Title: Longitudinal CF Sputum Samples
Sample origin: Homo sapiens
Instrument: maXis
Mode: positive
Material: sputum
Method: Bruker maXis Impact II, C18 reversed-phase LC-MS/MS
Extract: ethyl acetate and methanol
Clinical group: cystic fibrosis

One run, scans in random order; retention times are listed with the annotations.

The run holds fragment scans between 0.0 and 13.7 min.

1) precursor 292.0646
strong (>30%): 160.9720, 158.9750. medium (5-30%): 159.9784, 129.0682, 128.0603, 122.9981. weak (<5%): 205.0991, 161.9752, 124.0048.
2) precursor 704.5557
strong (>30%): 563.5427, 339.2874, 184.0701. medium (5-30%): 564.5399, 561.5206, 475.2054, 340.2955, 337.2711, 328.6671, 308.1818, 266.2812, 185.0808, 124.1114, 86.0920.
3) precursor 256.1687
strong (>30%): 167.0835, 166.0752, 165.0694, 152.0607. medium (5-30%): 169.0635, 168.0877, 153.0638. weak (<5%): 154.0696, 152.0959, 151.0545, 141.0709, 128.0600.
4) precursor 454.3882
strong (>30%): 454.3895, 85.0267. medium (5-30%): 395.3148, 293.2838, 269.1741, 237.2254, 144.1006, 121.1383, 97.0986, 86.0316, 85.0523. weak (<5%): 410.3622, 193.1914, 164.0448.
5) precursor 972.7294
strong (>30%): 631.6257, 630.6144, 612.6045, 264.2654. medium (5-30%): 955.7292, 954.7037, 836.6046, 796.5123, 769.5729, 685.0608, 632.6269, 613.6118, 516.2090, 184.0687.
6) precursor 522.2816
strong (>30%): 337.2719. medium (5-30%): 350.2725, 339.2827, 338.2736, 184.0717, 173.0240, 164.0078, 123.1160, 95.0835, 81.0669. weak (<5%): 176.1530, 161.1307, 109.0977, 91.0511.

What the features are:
1 (292.0646): Composition C16H16Cl2N+; not identified further. Class: Tetralins. RT = 306 s.
Assigned peaks: 122.9981: C7H4Cl+ (loss of C9H12ClN); 129.0682: C10H9+ (loss of C6H7Cl2N); 158.9750: C7H5Cl2+ (loss of C9H11N)
2 (704.5557): Composition C39H79NO7P+; not identified further. Class: Glycerophospholipids. RT = 389 s.
Assigned peaks: 124.1114: C8H14N+; 266.2812: C18H36N+; 308.1818: C17H26NO4+; 337.2711: C21H37O3+; 339.2874: C21H39O3+; 340.2955: C24H38N+; 561.5206: C37H69O3+ (loss of C2H10NO4P)
3 (256.1687): Composition C17H22NO+; not identified further. Class: Benzene and substituted derivatives. RT = 267 s.
Assigned peaks: 152.0607: C12H8+•; 167.0835: C13H11+ (loss of C4H11NO); 169.0635: C12H9O+ (loss of C5H13N)
4 (454.3882): acylcarnitine; CAR 20:1; C27H51NO4; [M+H]+. Double-bond position and branching are not determined. RT = 513 s.
Assigned peaks: 85.0267: C4H5O2+; 144.1006: C7H14NO2+; 269.1741: C15H25O4+ (loss of C12H27N); 395.3148: C24H43O4+ (loss of C3H9N); 410.3622: C25H48NO3+ (loss of C2H4O); 454.3895: C27H52NO4+ precursor
5 (972.7294): Lipid Hex2Cer 42:2;O2 (C54H101NO13, [M+H]+); chains and positions are not fixed. RT = 798 s.
Assigned peaks: 264.2654: C18H34N+; 612.6045: C42H78NO+; 630.6144: C42H80NO2+; 769.5729: C44H81O10+; 836.6046: C44H86NO13+ (loss of C10H16); 955.7292: C54H101NO12+•
6 (522.2816): Lipid LPS 18:2 (C24H44NO9P, [M+H]+); chains and positions are not fixed. RT = 377 s.
Assigned peaks: 95.0835: C7H11+; 123.1160: C9H15+; 337.2719: C21H37O3+ (loss of C3H8NO6P)
